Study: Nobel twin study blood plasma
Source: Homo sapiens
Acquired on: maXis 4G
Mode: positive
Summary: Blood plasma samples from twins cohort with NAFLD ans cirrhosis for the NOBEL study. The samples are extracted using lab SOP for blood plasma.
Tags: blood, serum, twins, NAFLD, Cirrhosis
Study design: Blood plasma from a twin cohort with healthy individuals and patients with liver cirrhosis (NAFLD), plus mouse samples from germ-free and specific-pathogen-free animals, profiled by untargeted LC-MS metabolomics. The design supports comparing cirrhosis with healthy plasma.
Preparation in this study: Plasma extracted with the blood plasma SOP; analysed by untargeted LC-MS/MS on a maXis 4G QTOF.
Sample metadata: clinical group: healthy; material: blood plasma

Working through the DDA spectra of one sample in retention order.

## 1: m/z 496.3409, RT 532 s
86.100 (5) 104.107 (29)(C5H14NO+) 125.001 (17) 184.074 (100)(C5H15NO4P+) 185.078 (9)
186.075 (5) 226.120 (3) 453.298 (3) 475.215 (3) 478.333 (5)
480.341 (3) 496.338 (69)(C24H51NO7P+ (precursor))
Result: [M+H]+ of LPC 16:0, C24H50NO7P (rule-based lipid annotation). Branching and the place of the chain on the backbone are not determined.

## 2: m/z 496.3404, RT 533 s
104.108 (5) 125.000 (17)(C2H6O4P+) 166.062 (5)(C5H13NO3P+) 184.073 (100)(C5H15NO4P+) 185.075 (4)
188.157 (3) 233.986 (3) 277.030 (4) 313.277 (4) 327.177 (5)
362.309 (4) 365.246 (5)(C18H38O5P+ (loss of C6H13NO2)) 399.699 (4) 401.159 (4) 405.733 (3)
434.300 (3) 443.359 (3) 462.385 (4) 464.345 (3) 478.329 (6)(C24H49NO6P+ (loss of H2O))
496.343 (62)(C24H51NO7P+ (precursor))
Result: LPC 16:0, C24H50NO7P, [M+H]+; lysophosphatidylcholine by its class-specific fragments.

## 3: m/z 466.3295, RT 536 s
142.028 (2) 155.010 (5)(C3H8O5P+) 198.054 (2) 294.315 (34)(C20H40N+ (loss of C3H9O6P)) 295.318 (8)
296.319 (2) 312.327 (13)(C20H42NO+ (loss of C3H7O5P)) 313.329 (4) 392.293 (3)(C20H43NO4P+ (loss of C3H6O2)) 393.296 (1)
423.285 (3) 429.339 (1) 448.319 (14)(C23H47NO5P+ (loss of H2O)) 449.318 (2) 463.332 (1)
466.330 (100)(C23H49NO6P+ (precursor))
Result: Likely formula C23H48NO6P ([M+H]+, ion C23H49NO6P+). Likely class: Glycerophospholipids.
Candidates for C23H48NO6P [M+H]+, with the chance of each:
  CCCCCCCCC=CCCCCCCCCNCCOP(=O)(O)OCC(O)CO (in silico): 0.09
  other: 0.91

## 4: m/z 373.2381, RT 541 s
81.069 (6)(C6H9+) 107.085 (9)(C8H11+) 109.100 (7)(C8H13+) 135.114 (6) 149.133 (8)
163.076 (8)(C10H11O2+) 189.090 (15) 205.120 (23) 229.117 (6) 233.116 (28)(C14H17O3+ (loss of C9H16O))
259.167 (7) 271.169 (48)(C18H23O2+ (loss of C5H10O2)) 275.129 (8) 291.124 (9) 299.165 (10)(C19H23O3+ (loss of C4H10O))
316.880 (7) 317.179 (8) 327.232 (100)(C22H31O2+ (loss of CH2O2)) 328.239 (16)(C22H32O2+•) 355.224 (15)
371.219 (10) 373.238 (78)(C23H33O4+ (precursor))
Result: Ion formula C23H33O4+; adduct and structure open.

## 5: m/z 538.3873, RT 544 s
104.107 (38)(C5H14NO+) 124.999 (14)(C2H6O4P+) 175.150 (4) 184.074 (100)(C5H15NO4P+) 185.077 (10)
186.079 (3) 249.180 (3) 258.107 (4) 282.280 (6)(C18H36NO+) 299.306 (9)
340.320 (5)(C21H42NO2+ (loss of C6H15O5P)) 355.312 (4) 449.201 (4) 449.297 (4) 487.381 (3)
495.292 (4) 499.332 (5) 517.396 (5) 520.377 (6)(C27H55NO6P+ (loss of H2O)) 521.393 (4)
536.365 (7) 538.384 (67)(C27H57NO7P+ (precursor))
Result: LPC 19:0, C27H56NO7P, [M+H]+; lysophosphatidylcholine by its class-specific fragments. The spectrum gives chain length, not branching or attachment site.

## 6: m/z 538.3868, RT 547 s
86.096 (11)(C5H12N+) 104.107 (24)(C5H14NO+) 125.004 (8) 144.084 (9) 154.947 (7)
175.100 (7) 177.039 (7) 183.096 (8) 184.074 (90)(C5H15NO4P+) 185.072 (12)
189.133 (8) 219.070 (7) 241.200 (7) 257.158 (8) 259.172 (8)
282.283 (10) 372.271 (8) 460.336 (7) 487.045 (10) 514.364 (9)
535.389 (10) 538.386 (100)(C27H57NO7P+ (precursor))
Result: LPC 19:0, C27H56NO7P, [M+H]+; lysophosphatidylcholine by its class-specific fragments. Branching and the place of the chain on the backbone are not determined.

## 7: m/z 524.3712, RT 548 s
86.095 (3) 104.107 (54)(C5H14NO+) 124.999 (13) 184.074 (100)(C5H15NO4P+) 185.077 (7)
186.083 (4) 223.170 (5)(C14H23O2+) 506.366 (11) 507.369 (3) 521.307 (10)
522.361 (17) 524.370 (95)(C26H55NO7P+ (precursor))
Result: Fragments are those of a lysophosphatidylcholine. Mass fits LPC 18:0, C26H54NO7P, as [M+H]+. The spectrum gives chain length, not branching or attachment site.

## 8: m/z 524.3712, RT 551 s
104.107 (34)(C5H14NO+) 184.074 (100)(C5H15NO4P+) 185.076 (11) 521.314 (7) 522.357 (26)
524.372 (80)(C26H55NO7P+ (precursor))
Result: Level 3: LPC 18:0 | C26H54NO7P | [M+H]+. Branching and the place of the chain on the backbone are not determined.
